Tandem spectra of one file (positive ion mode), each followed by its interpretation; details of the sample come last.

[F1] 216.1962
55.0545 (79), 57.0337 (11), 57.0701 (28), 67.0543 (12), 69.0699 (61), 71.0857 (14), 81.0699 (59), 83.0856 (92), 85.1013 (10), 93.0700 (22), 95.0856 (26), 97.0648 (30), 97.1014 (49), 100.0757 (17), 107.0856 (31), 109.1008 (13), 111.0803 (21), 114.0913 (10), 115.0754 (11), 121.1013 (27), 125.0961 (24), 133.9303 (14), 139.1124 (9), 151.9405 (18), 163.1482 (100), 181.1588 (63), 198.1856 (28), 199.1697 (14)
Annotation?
Ion formula C12H26NO2+; adduct and structure open. Estimated probability 1.00. Observed at 313 s.

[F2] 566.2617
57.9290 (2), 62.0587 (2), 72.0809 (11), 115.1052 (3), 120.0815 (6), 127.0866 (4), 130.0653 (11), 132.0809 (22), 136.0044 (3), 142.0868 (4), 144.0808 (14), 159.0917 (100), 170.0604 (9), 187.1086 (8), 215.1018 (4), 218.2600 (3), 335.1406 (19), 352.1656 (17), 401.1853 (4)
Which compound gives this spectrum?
C29H36N5O7+; most likely C29H35N5O7 as [M+H]+. No structure assigned. Likely class: Polypeptides. Estimated probability 0.95. Observed at 280 s.
Chance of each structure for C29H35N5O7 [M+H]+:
  CC(C)C(NC(=O)C(N)CC(=O)O)C(=O)NC(Cc1c[nH]c2ccccc12)C(=O)NC(Cc1ccccc1)C(=O)O (in silico): 0.13
  CC(C)C(N)C(=O)NC(CC(=O)O)C(=O)NC(Cc1c[nH]c2ccccc12)C(=O)NC(Cc1ccccc1)C(=O)O (in silico): 0.05
  not listed: 0.82

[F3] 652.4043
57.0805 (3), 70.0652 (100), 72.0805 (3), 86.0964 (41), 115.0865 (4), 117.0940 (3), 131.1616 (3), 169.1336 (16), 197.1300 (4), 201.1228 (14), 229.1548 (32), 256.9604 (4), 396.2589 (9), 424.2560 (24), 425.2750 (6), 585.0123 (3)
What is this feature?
Assigned ions: 229.1548 C11H21N2O3+, 86.0964 C5H12N+, 70.0652 C4H8N+. C31H54N7O8+; most likely C31H53N7O8 as [M+H]+. No structure assigned. Estimated probability 0.98. Observed at 282 s.

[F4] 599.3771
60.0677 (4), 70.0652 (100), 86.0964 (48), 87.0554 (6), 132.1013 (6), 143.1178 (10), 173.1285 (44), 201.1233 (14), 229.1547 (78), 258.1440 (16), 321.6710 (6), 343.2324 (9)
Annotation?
Main product ions: 258.1440 C11H20N3O4+, 229.1547 C11H21N2O3+, 201.1233 C9H17N2O3+, 173.1285 C8H17N2O2+, 86.0964 C5H12N+, 70.0652 C4H8N+. C28H51N6O8+; most likely C28H50N6O8 as [M+H]+. No structure assigned. Estimated probability 0.96. Observed at 290 s.

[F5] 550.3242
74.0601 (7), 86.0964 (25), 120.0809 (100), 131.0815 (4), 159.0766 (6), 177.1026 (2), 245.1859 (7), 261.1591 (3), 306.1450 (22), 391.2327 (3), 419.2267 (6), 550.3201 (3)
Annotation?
C27H44N5O7+; most likely C27H43N5O7 as [M+H]+. No structure assigned. Estimated probability 0.97. Observed at 285 s.

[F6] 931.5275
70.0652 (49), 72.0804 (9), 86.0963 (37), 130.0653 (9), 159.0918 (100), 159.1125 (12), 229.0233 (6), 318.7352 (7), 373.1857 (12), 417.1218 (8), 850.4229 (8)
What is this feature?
Assigned ions: 159.1125 C7H15N2O2+, 159.0918 C10H11N2+, 130.0653 C9H8N+, 86.0963 C5H12N+, 72.0804 C4H10N+, 70.0652 C4H8N+. C44H71N10O12+; most likely C44H70N10O12 as [M+H]+. No structure assigned. Estimated probability 0.94. Observed at 293 s.

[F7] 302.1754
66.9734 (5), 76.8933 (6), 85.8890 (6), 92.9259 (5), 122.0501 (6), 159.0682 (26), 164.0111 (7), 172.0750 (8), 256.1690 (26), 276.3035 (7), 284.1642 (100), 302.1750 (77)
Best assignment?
Peaks explained: 284.1642 C18H22NO2+, 256.1690 C17H22NO+, 172.0750 C11H10NO+. Ion formula C18H24NO3+; adduct and structure open. Possibly formed in the source. Estimated probability 1.00. Observed at 296 s.

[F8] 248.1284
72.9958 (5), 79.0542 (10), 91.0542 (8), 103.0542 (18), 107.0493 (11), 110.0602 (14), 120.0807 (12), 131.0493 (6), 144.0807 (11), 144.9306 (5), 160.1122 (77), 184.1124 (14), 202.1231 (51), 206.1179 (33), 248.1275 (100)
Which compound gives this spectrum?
C14H18NO3+; most likely C14H17NO3 as [M+H]+. No structure assigned. Estimated probability 0.98. Observed at 318 s.
Chance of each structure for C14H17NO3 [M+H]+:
  2-(4-oxopent-2-en-2-ylamino)-3-phenylpropanoic acid, CC(=O)C=C(C)NC(Cc1ccccc1)C(=O)O: 0.44
  not listed: 0.56

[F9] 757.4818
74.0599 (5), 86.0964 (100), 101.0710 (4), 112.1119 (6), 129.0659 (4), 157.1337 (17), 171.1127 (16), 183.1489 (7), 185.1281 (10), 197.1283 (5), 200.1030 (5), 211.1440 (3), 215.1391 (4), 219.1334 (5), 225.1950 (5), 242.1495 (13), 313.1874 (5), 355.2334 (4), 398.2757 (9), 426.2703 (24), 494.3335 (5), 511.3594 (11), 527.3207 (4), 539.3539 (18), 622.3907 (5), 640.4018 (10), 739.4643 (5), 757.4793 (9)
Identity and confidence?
C35H65N8O10+; most likely C35H64N8O10 as [M+H]+. No structure assigned. Estimated probability 0.94. Observed at 286 s.

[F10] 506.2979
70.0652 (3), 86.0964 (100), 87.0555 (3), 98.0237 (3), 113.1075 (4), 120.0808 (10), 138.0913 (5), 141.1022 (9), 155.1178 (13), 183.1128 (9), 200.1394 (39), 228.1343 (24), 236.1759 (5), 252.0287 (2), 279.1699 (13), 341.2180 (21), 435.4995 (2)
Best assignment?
C25H40N5O6+; most likely C25H39N5O6 as [M+H]+. No structure assigned. Estimated probability 0.96. Observed at 280 s.

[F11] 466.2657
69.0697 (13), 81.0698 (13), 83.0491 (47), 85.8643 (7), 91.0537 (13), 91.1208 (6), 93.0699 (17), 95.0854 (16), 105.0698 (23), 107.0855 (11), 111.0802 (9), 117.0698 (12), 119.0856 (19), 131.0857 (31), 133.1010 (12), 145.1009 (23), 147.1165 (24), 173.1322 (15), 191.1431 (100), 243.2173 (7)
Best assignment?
Main product ions: 191.1431 C13H19O+, 131.0857 C10H11+, 83.0491 C5H7O+. C21H40NO10+; most likely C21H36O10 as [M+NH4]+. No structure assigned. Estimated probability 0.95. Observed at 305 s.

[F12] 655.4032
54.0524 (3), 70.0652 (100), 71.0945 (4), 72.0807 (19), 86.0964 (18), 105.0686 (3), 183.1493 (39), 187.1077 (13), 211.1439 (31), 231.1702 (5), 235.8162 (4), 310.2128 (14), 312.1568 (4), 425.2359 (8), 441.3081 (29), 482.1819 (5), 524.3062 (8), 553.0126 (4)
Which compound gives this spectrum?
C31H55N6O9+; most likely C31H54N6O9 as [M+H]+. No structure assigned. Estimated probability 0.99. Observed at 284 s.

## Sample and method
Organism or sample type: Homo sapiens
Instrument: Q Exactive
This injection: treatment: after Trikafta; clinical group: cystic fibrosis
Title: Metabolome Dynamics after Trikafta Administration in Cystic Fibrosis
